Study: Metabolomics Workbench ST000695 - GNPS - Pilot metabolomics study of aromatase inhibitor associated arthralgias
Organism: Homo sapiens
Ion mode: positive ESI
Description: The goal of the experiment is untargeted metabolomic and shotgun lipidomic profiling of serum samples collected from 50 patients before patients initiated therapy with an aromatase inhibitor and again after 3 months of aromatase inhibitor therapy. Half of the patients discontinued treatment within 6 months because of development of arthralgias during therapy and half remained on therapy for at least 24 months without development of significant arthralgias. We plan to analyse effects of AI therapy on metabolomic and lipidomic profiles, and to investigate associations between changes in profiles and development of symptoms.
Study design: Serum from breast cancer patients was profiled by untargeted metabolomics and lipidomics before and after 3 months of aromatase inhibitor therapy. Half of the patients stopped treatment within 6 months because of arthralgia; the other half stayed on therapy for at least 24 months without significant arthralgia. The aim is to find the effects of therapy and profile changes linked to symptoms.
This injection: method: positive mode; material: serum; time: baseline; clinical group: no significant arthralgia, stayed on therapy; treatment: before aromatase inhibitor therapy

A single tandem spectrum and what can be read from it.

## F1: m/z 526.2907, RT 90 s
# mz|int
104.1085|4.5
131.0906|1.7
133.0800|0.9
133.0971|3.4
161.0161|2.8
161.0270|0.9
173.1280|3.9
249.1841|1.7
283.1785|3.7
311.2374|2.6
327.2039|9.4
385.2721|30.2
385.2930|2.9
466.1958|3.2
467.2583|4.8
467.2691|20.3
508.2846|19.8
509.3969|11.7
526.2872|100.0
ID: Fragments are those of a lysophosphatidylethanolamine. Mass fits LPE 22:6, C27H44NO7P, as [M+H]+. The chain is known only by its carbons and double bonds.
Annotated peaks: 249.1841 C16H25O2+; 283.1785 C15H25NO4+•; 311.2374 C22H31O+; 467.2583 C25H40O6P+ (loss of C2H5NO); 508.2846 C27H43NO6P+ (loss of H2O); 526.2872 precursor
